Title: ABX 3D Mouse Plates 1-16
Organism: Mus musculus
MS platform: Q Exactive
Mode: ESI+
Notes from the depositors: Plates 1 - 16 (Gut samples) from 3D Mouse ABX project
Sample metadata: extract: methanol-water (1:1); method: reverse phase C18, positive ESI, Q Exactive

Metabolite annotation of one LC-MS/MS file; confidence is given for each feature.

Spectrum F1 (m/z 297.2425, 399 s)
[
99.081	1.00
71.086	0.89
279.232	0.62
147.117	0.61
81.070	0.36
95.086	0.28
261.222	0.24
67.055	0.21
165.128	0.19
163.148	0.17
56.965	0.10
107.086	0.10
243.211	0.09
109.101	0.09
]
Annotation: Ion formula C18H33O3+; adduct and structure open. Confidence 1.00.
Assigned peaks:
- 67.055 C5H7+
- 71.086 C5H11+
- 81.070 C6H9+
- 95.086 C7H11+
- 99.081 C6H11O+
- 107.086 C8H11+
- 109.101 C8H13+
- 147.117 C11H15+
- 163.148 C12H19+
- 165.128 C11H17O+
- 243.211 C18H27+ (loss of 3 H2O)
- 261.222 C18H29O+ (loss of 2 H2O)
- 279.232 C18H31O2+ (loss of H2O)

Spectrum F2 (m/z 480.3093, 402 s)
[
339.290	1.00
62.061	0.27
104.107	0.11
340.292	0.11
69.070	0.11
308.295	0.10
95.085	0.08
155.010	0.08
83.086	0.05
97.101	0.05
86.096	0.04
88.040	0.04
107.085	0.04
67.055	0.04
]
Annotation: Level 3: LPE 18:1 | C23H46NO7P | [M+H]+. Double-bond position and branching are not determined.
Assigned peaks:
- 62.061 C2H8NO+
- 69.070 C5H9+
- 83.086 C6H11+
- 95.085 C7H11+
- 97.101 C7H13+
- 155.010 C3H8O5P+
- 308.295 C20H38NO+
- 339.290 C21H39O3+

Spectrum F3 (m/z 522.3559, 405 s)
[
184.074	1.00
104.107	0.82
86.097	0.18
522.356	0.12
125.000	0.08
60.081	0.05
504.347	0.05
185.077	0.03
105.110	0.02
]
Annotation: Fragments are those of a lysophosphatidylcholine. Mass fits LPC 18:1, C26H52NO7P, as [M+H]+. Double-bond position and branching are not determined.
Assigned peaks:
- 60.081 C3H10N+
- 86.097 C5H12N+
- 104.107 C5H14NO+
- 125.000 C2H6O4P+
- 184.074 C5H15NO4P+
- 504.347 C26H51NO6P+ (loss of H2O)
- 522.356 precursor

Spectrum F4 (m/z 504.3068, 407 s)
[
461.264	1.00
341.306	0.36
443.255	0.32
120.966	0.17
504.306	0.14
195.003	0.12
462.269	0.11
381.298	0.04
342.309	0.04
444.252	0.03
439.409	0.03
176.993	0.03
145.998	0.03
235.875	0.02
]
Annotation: LPE 18:0, C23H48NO7P, [M+Na]+ (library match). The spectrum gives chain length, not branching or attachment site.
Assigned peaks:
- 145.998 C2H6NNaO3P+
- 176.993 C3H7NaO5P+
- 195.003 C3H9NaO6P+
- 341.306 C21H41O3+
- 381.298 C21H42NaO4+
- 443.255 C21H41NaO6P+ (loss of C2H7NO)
- 461.264 C21H43NaO7P+ (loss of C2H5N)
- 504.306 precursor

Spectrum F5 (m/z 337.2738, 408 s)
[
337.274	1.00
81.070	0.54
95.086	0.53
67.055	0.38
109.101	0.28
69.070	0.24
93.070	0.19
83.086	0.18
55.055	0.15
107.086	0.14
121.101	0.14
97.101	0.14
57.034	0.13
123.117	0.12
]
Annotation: Ion formula C21H37O3+; adduct and structure open. Confidence 1.00.
Assigned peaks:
- 55.055 C4H7+
- 57.034 C3H5O+
- 67.055 C5H7+
- 69.070 C5H9+
- 81.070 C6H9+
- 83.086 C6H11+
- 93.070 C7H9+
- 95.086 C7H11+
- 97.101 C7H13+
- 107.086 C8H11+
- 109.101 C8H13+
- 121.101 C9H13+
- 123.117 C9H15+
- 337.274 precursor

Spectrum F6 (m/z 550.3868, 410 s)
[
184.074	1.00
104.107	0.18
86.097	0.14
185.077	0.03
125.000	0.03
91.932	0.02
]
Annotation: LPC 20:1, C28H56NO7P, [M+H]+; lysophosphatidylcholine by its class-specific fragments.
Assigned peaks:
- 86.097 C5H12N+
- 104.107 C5H14NO+
- 184.074 C5H15NO4P+

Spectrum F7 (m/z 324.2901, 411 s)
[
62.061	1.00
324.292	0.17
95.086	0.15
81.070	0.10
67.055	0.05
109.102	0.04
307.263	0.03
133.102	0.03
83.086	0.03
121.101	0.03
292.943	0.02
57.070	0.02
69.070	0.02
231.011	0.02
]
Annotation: Lipid NAE 18:2 (C20H37NO2, [M+H]+); chains and positions are not fixed. Confidence 0.97.
Assigned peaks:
- 62.061 C2H8NO+
- 67.055 C5H7+
- 81.070 C6H9+
- 95.086 C7H11+
- 324.292 precursor

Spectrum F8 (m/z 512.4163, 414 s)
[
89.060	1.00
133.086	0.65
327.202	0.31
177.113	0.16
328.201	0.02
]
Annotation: Likely formula C26H54O8 ([M+NH4]+, ion C26H58NO8+). Class: Organooxygen compounds. Confidence 0.96.
Possible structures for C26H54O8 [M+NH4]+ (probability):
- Dodecylheptaglycol, CCCCCCCCCCCCOCCOCCOCCOCCOCCOCCOCCO 0.30
- CCCCCCCCCCC(C)OCCOCCOCCOCCOCCOCCOCCO (in silico) 0.05
- other 0.65
Assigned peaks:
- 89.060 C4H9O2+
- 133.086 C6H13O3+
- 177.113 C8H17O4+
- 327.202 C14H31O8+

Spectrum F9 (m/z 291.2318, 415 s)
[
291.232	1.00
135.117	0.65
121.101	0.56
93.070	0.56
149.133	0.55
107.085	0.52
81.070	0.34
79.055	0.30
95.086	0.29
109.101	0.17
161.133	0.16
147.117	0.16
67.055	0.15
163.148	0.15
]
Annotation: Ion formula C19H31O2+; adduct and structure open. Class: Fatty Acyls. Confidence 1.00.
Assigned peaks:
- 67.055 C5H7+
- 79.055 C6H7+
- 81.070 C6H9+
- 93.070 C7H9+
- 95.086 C7H11+
- 107.085 C8H11+
- 109.101 C8H13+
- 121.101 C9H13+
- 135.117 C10H15+
- 147.117 C11H15+
- 149.133 C11H17+
- 161.133 C12H17+
- 163.148 C12H19+
- 291.232 precursor

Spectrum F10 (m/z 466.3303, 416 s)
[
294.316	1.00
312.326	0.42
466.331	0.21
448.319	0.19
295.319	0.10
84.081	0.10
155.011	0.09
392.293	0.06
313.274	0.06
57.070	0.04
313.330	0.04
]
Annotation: Likely formula C23H48NO6P ([M+H]+, ion C23H49NO6P+). Class: Glycerophospholipids. Confidence 0.97.
Assigned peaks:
- 84.081 C5H10N+
- 155.011 C3H8O5P+
- 294.316 C20H40N+
- 312.326 C20H42NO+
- 313.274 C19H37O3+
- 392.293 C20H43NO4P+ (loss of C3H6O2)
- 448.319 C23H47NO5P+ (loss of H2O)
- 466.331 precursor

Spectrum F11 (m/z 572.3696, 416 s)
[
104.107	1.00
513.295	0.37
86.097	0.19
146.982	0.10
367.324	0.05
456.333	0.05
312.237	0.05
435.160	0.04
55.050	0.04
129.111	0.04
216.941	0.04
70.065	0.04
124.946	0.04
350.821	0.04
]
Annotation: Likely formula C28H56NO7P ([M+Na]+, ion C28H56NNaO7P+). Class: Glycerophospholipids. Confidence 0.96.
Assigned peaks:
- 70.065 C4H8N+
- 86.097 C5H12N+
- 104.107 C5H14NO+
- 146.982 C2H5NaO4P+
- 513.295 C25H47NaO7P+ (loss of C3H9N)

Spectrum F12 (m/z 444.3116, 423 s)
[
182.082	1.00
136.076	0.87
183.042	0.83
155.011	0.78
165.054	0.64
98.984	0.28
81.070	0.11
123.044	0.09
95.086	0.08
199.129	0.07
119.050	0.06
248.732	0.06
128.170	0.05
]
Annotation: Likely formula C27H41NO4 ([M+H]+, ion C27H42NO4+). Class: Carboxylic acids and derivatives. Confidence 0.92.
Assigned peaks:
- 81.070 C6H9+
- 95.086 C7H11+
- 119.050 C8H7O+
- 123.044 C7H7O2+
- 136.076 C8H10NO+
- 165.054 C9H9O3+
- 182.082 C9H12NO3+
